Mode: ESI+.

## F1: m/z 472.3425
strong (>30%): 236.149 85.028 [C4H5O2+]
medium (5-30%): 454.353 171.118 [C13H15+] 159.117 [C12H15+] 147.117 [C11H15+] 145.101 144.102 [C7H14NO2+] 135.117 [C10H15+] 133.101 131.086 [C10H11+] 121.101 119.086 [C9H11+] 117.070 [C9H9+] 109.101 [C8H13+] 107.085 [C8H11+] 105.070 [C8H9+] 95.085 [C7H11+] 93.070 [C7H9+] 91.054 [C7H7+] 81.070 [C6H9+] 79.054 [C6H7+]
weak (<5%): 447.349 236.172 187.150 185.133 173.133 169.102 161.133 149.133 143.085 123.117 100.112 97.101 83.086
ID: Ion formula C29H46NO4+; adduct and structure open. Class: Fatty Acyls. Estimated probability 1.00. Retention time: 610 s.

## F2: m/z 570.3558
strong (>30%): 184.073 [C5H15NO4P+] 104.107 [C5H14NO+]
medium (5-30%): 570.357 [C30H53NO7P+ (precursor)] 552.345 [C30H51NO6P+ (loss of H2O)] 125.000 [C2H6O4P+] 86.097 [C5H12N+]
ID: lysophosphatidylcholine; LPC 22:5; C30H52NO7P; [M+H]+. Retention time: 615 s.

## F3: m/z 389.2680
strong (>30%): 371.220 173.133 [C13H17+] 145.101 133.101 131.087 [C10H11+] 119.086 [C9H11+] 109.101 [C8H13+] 107.085 [C8H11+] 105.070 [C8H9+] 95.086 [C7H11+] 93.070 [C7H9+] 81.070 [C6H9+]
medium (5-30%): 203.143 [C14H19O+] 201.163 185.116 [C10H17O3+] 171.116 [C13H15+] 161.134 161.096 [C11H13O+] 159.117 [C12H15+] 147.117 [C11H15+] 145.065 [C10H9O+] 143.086 [C11H11+] 127.112 [C8H15O+] 121.101 113.096 [C7H13O+] 109.065 [C7H9O+] 95.049 [C6H7O+] 89.059
ID: Tentative composition C24H37O4+. Estimated probability 0.80. Retention time: 616 s.

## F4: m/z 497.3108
strong (>30%): 461.290 [C27H41O6+ (loss of 2 H2O)] 393.228 [C22H33O6+] 193.159 [C13H21O+] 145.101 109.101 [C8H13+] 83.049 [C5H7O+]
medium (5-30%): 479.305 303.195 [C19H27O3+] 285.184 247.133 [C15H19O3+] 229.122 [C15H17O2+] 211.112 [C15H15O+] 205.122 [C13H17O2+] 201.127 [C14H17O+] 187.112 [C13H15O+] 184.073 [C9H12O4+•] 179.070 [C10H11O3+] 177.164 [C13H21+] 159.117 [C12H15+] 151.112 [C10H15O+] 147.080 [C10H11O+] 135.117 [C10H15+] 135.081 [C9H11O+] 133.101 133.065 [C9H9O+] 123.117 [C9H15+] 121.101 119.086 [C9H11+] 109.065 [C7H9O+] 107.086 [C8H11+] 105.070 [C8H9+] 104.107 95.086 [C7H11+] 95.049 [C6H7O+] 93.070 [C7H9+] 81.070 [C6H9+]
ID: Ion formula C27H45O8+; adduct and structure open. Estimated probability 0.98. Retention time: 618 s.

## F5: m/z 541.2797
strong (>30%): 505.257 [C31H37O6+ (loss of 2 H2O)] 343.155 [C20H23O5+] 307.133 [C20H19O3+] 255.101 [C16H15O3+] 213.091 [C14H13O2+] 161.096 [C11H13O+] 149.096 [C10H13O+] 109.065 [C7H9O+] 107.085 [C8H11+] 107.049 [C7H7O+] 99.080 [C6H11O+] 99.044 [C5H7O2+] 95.085 [C7H11+]
medium (5-30%): 523.266 487.250 345.173 325.143 [C20H21O4+] 309.148 [C20H21O3+] 287.127 [C17H19O4+] 275.128 [C16H19O4+] 267.102 [C17H15O3+] 265.124 251.107 [C17H15O2+] 231.138 [C15H19O2+] 227.106 [C15H15O2+] 215.107 [C14H15O2+] 207.138 [C13H19O2+] 197.096 [C14H13O+] 189.127 [C13H17O+] 179.106 [C11H15O2+] 173.096 [C12H13O+] 145.101 123.080 [C8H11O+] 111.081 [C7H11O+] 95.049 [C6H7O+] 93.070 [C7H9+]
ID: Ion formula C31H41O8+; adduct and structure open. Estimated probability 0.99. Retention time: 620 s.

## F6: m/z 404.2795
strong (>30%): 404.281 [C24H38NO4+ (precursor)] 386.269 [C24H36NO3+ (loss of H2O)] 285.269 283.263 [C18H35O2+] 151.112 [C10H15O+]
medium (5-30%): 368.259 [C24H34NO2+ (loss of 2 H2O)] 284.265 262.180 [C16H24NO2+] 163.112 [C11H15O+] 161.132 [C12H17+] 147.117 [C11H15+] 145.101 137.096 [C9H13O+] 133.101 121.101 109.101 [C8H13+] 107.086 [C8H11+] 105.070 [C8H9+] 97.065 [C6H9O+] 95.086 [C7H11+] 95.049 [C6H7O+] 93.070 [C7H9+] 83.086 [C6H11+] 81.070 [C6H9+]
weak (<5%): 363.191 333.278 [C22H37O2+ (loss of C2HNO2)] 292.227 [C18H30NO2+] 185.132 [C14H17+] 175.112 [C12H15O+] 173.134 165.127 [C11H17O+] 135.117 [C10H15+] 131.086 [C10H11+] 123.117 [C9H15+] 119.085 [C9H11+] 97.101 [C7H13+]
ID: Ion formula C24H38NO4+; adduct and structure open. Estimated probability 0.97. Retention time: 622 s.

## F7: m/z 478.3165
strong (>30%): 275.200 [C18H27O2+] 167.107 [C10H15O2+] 133.101 81.070 [C6H9+]
medium (5-30%): 443.276 425.264 353.196 [C19H29O6+] 257.190 [C18H25O+] 239.179 [C18H23+] 199.148 [C15H19+] 197.132 [C15H17+] 187.096 [C9H15O4+] 183.117 [C14H15+] 171.117 [C13H15+] 169.101 [C13H13+] 159.117 [C12H15+] 157.101 [C12H13+] 149.096 [C10H13O+] 147.117 [C11H15+] 145.101 143.085 [C11H11+] 143.070 [C7H11O3+] 131.085 [C10H11+] 127.075 [C7H11O2+] 125.060 [C7H9O2+] 121.101 119.086 [C9H11+] 109.065 [C7H9O+] 107.085 [C8H11+] 105.070 [C8H9+] 99.080 [C6H11O+] 95.085 [C7H11+] 93.070 [C7H9+] 91.054 [C7H7+] 85.065 [C5H9O+] 79.054 [C6H7+]
ID: Ion formula C27H44NO6+; adduct and structure open. Estimated probability 0.99. Retention time: 623 s.

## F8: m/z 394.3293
strong (>30%): 394.329 [C22H45NNaO3+ (precursor)]
medium (5-30%): 352.254 322.208 215.106 197.096 191.108 187.112 173.133 [C13H17+] 173.097 171.117 169.101 159.117 [C12H15+] 157.101 147.081 145.101 143.085 135.116 [C10H15+] 133.101 133.065 131.086 [C10H11+] 121.101 119.085 [C9H11+] 111.080 [C7H11O+] 109.101 [C8H13+] 109.064 [C7H9O+] 107.086 [C8H11+] 105.070 [C8H9+] 95.086 [C7H11+] 93.070 [C7H9+] 91.054 [C7H7+] 90.055 [C3H8NO2+] 81.070 [C6H9+] 79.054 [C6H7+]
weak (<5%): 213.003 150.933 121.064 [C8H9O+]
ID: Ion formula C22H45NNaO3+; adduct and structure open. Another ion of the same compound would help confirm this. Estimated probability 0.95. Retention time: 624 s.

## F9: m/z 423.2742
strong (>30%): 293.211 [C18H29O3+] 237.185 [C15H25O2+] 153.091 [C9H13O2+] 125.096 [C8H13O+]
medium (5-30%): 331.263 [C22H35O2+ (loss of C2H4O4)] 275.201 [C18H27O2+] 209.117 [C12H17O3+] 179.143 [C12H19O+] 167.143 [C11H19O+] 167.107 [C10H15O2+] 165.127 [C11H17O+] 163.112 [C11H15O+] 139.112 [C9H15O+] 137.096 [C9H13O+] 131.070 [C6H11O3+] 113.060 [C6H9O2+] 111.080 [C7H11O+] 111.044 [C6H7O2+] 109.101 [C8H13+] 107.085 [C8H11+] 97.028 [C5H5O2+] 95.085 [C7H11+] 83.086 [C6H11+] 81.070 [C6H9+]
weak (<5%): 219.174 201.164 147.117 137.133 [C10H17+] 135.117 133.101 123.117 [C9H15+] 121.101 119.086 97.065 83.013
ID: Ion formula C24H39O6+; adduct and structure open. Estimated probability 0.93. Retention time: 625 s.

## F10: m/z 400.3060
strong (>30%): 85.028 [C4H5O2+]
medium (5-30%): 341.269 [C20H37O4+ (loss of C2H5NO)] 271.154 [C14H23O5+]
weak (<5%): 239.237 212.164 200.076 199.073 165.091 144.102 133.086 121.065 [C8H9O+] 95.086 89.060 83.086
ID: [M+H]+ of CAR 15:1;O, C22H41NO5 (rule-based lipid annotation). Retention time: 626 s.

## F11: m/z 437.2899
strong (>30%): 307.226 [C19H31O3+] 251.200 [C16H27O2+] 181.122 [C11H17O2+] 153.091 [C9H13O2+] 125.096 [C8H13O+]
medium (5-30%): 289.216 [C19H29O2+] 209.117 [C12H17O3+] 181.158 [C12H21O+] 165.127 [C11H17O+] 163.112 [C11H15O+] 153.127 [C10H17O+] 137.132 [C10H17+] 131.070 [C6H11O3+] 113.060 [C6H9O2+] 111.044 [C6H7O2+] 109.101 [C8H13+] 107.085 [C8H11+] 97.101 [C7H13+] 97.028 [C5H5O2+]
weak (<5%): 233.190 221.154 [C14H21O2+] 219.137 211.169 210.185 155.143 139.112 137.096 135.117 [C10H15+] 125.060 121.101 97.065 95.085 83.049 83.013 81.070
ID: Ion formula C25H41O6+; adduct and structure open. Estimated probability 0.97. Retention time: 634 s.

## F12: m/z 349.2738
strong (>30%): 349.274 [C22H37O3+ (precursor)]
medium (5-30%): 331.263 [C22H35O2+ (loss of H2O)] 293.211 [C18H29O3+ (loss of C4H8)] 179.143 [C12H19O+] 151.112 [C10H15O+] 123.080 [C8H11O+]
weak (<5%): 303.266 289.252 [C20H33O+ (loss of C2H4O2)] 275.200 [C18H27O2+ (loss of C4H10O)] 233.190 173.132 165.127 161.133 [C12H17+] 159.117 [C12H15+] 149.133 [C11H17+] 149.096 147.117 [C11H15+] 145.101 137.096 [C9H13O+] 135.117 [C10H15+] 135.080 133.101 123.117 [C9H15+] 121.101 119.086 [C9H11+] 111.080 [C7H11O+] 109.101 [C8H13+] 109.065 [C7H9O+] 107.086 [C8H11+] 105.070 [C8H9+] 97.065 [C6H9O+] 95.085 [C7H11+] 93.070 [C7H9+] 85.101 83.086 [C6H11+] 81.070 [C6H9+]
ID: Likely formula C22H36O3 ([M+H]+, ion C22H37O3+). Estimated probability 0.81. Retention time: 641 s.
Candidates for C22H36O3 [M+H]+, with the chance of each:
CCCC=Cc1oc(CCCCCCCCCCC(=O)O)c(C)c1C 30%
none of these 70%

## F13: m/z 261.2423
strong (>30%): 107.070 [C4H11O3+] 89.060 85.101 [C6H13+]
weak (<5%): 201.164 173.133 145.101 131.085 105.070 95.085 93.070
ID: Ion formula C15H33O3+; adduct and structure open. Class: Organooxygen compounds. Estimated probability 1.00. Retention time: 642 s.

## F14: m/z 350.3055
strong (>30%): 350.308 [C22H40NO2+ (precursor)] 333.278 [C22H37O2+ (loss of NH3)] 185.154 [C11H21O2+] 121.101 109.101 [C8H13+] 95.085 [C7H11+] 93.070 [C7H9+] 81.070 [C6H9+]
medium (5-30%): 333.242 315.269 [C22H35O+ (loss of H2O + NH3)] 315.231 305.283 [C21H37O+ (loss of CH3NO)] 304.261 235.205 [C16H27O+] 227.201 [C14H27O2+] 175.148 [C13H19+] 161.133 [C12H17+] 159.117 [C12H15+] 151.096 149.132 [C11H17+] 147.117 [C11H15+] 135.117 [C10H15+] 133.101 131.086 [C10H11+] 123.117 [C9H15+] 119.086 [C9H11+] 107.085 [C8H11+] 105.070 [C8H9+] 99.080 [C6H11O+] 97.101 [C7H13+] 97.065 [C6H9O+] 95.049 [C6H7O+] 91.054 [C7H7+] 85.101 [C6H13+] 83.086 [C6H11+] 79.054 [C6H7+]
ID: Ion formula C22H40NO2+; adduct and structure open. Estimated probability 0.99. Retention time: 646 s.

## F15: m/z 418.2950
strong (>30%): 418.295 [C25H40NO4+ (precursor)] 400.284 [C25H38NO3+ (loss of H2O)]
medium (5-30%): 382.275 [C25H36NO2+ (loss of 2 H2O)] 364.264 [C25H34NO+ (loss of 3 H2O)] 262.180 [C16H24NO2+] 199.148 [C15H19+] 175.148 [C13H19+] 165.128 [C11H17O+] 163.112 [C11H15O+] 161.096 [C11H13O+] 159.117 [C12H15+] 151.112 [C10H15O+] 147.081 [C10H11O+] 145.101 135.117 [C10H15+] 133.101 127.075 [C7H11O2+] 123.117 [C9H15+] 121.101 119.085 [C9H11+] 109.101 [C8H13+] 109.065 [C7H9O+] 107.085 [C8H11+] 105.070 [C8H9+] 99.080 [C6H11O+] 97.065 [C6H9O+] 95.086 [C7H11+] 95.049 [C6H7O+] 93.070 [C7H9+] 81.070 [C6H9+]
weak (<5%): 171.117 161.133 147.117 [C11H15+] 131.086 [C10H11+] 126.091 79.055
ID: Ion formula C25H40NO4+; adduct and structure open. Estimated probability 1.00. Retention time: 648 s.

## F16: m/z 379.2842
strong (>30%): 347.258 [C22H35O3+ (loss of CH4O)]
medium (5-30%): 379.284 [C23H39O4+ (precursor)] 209.154 [C13H21O2+] 181.159 [C12H21O+] 177.127 [C12H17O+] 165.127 [C11H17O+] 165.091 [C10H13O2+] 147.117 [C11H15+] 135.080 [C9H11O+] 121.101 107.086 [C8H11+] 101.096 [C6H13O+] 95.085 [C7H11+] 93.070 [C7H9+] 81.070 [C6H9+]
weak (<5%): 364.189 291.196 [C18H27O3+ (loss of C5H12O)] 263.200 210.128 197.153 191.143 [C13H19O+] 183.138 179.143 [C12H19O+] 149.132 [C11H17+] 139.075 135.117 [C10H15+] 133.101 123.117 123.080 119.085 [C9H11+] 109.101 109.065 [C7H9O+] 105.070 97.065 91.054 85.065 [C5H9O+]
ID: Ion formula C23H39O4+; adduct and structure open. Estimated probability 0.99. Retention time: 654 s.

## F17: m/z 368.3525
strong (>30%): 368.353 [C23H46NO2+ (precursor)] 336.326 [C22H42NO+ (loss of CH4O)]
medium (5-30%): 319.300 [C22H39O+ (loss of CH7NO)] 121.101 111.117 [C8H15+] 109.101 [C8H13+] 97.101 [C7H13+] 95.086 [C7H11+] 83.086 [C6H11+] 81.070 [C6H9+]
weak (<5%): 333.275 147.117 138.127 135.117 [C10H15+] 133.101 123.117 [C9H15+] 119.086 107.086 [C8H11+] 100.076 93.070 [C7H9+] 79.054
ID: Ion formula C23H46NO2+; adduct and structure open. Estimated probability 0.99. Retention time: 658 s.

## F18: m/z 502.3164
strong (>30%): 198.112 [C10H16NO3+] 154.123 [C9H16NO+] 112.112 [C7H14N+]
medium (5-30%): 502.316 [C29H44NO6+ (precursor)] 458.327 [C28H44NO4+ (loss of CO2)] 440.315 [C28H42NO3+ (loss of CH2O3)] 416.316 [C26H42NO3+ (loss of C3H2O3)] 398.305 [C26H40NO2+] 380.295 [C26H38NO+] 180.102 [C10H14NO2+] 164.144 [C11H18N+] 138.091 [C8H12NO+] 93.070 [C7H9+]
weak (<5%): 484.303 466.292 422.306 255.174 248.201 177.128 159.117 142.123 126.128 91.054
ID: Ion formula C29H44NO6+; adduct and structure open. Estimated probability 0.97. Retention time: 659 s.

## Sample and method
Source given for the study: environmental samples
Instrument: Q Exactive
Extract: solid phase extraction (PPL), methanol
Method: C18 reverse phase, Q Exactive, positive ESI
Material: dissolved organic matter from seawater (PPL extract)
Title: Lab ETNP 2017 and 2018
Tags: DOM, marine metabolomes
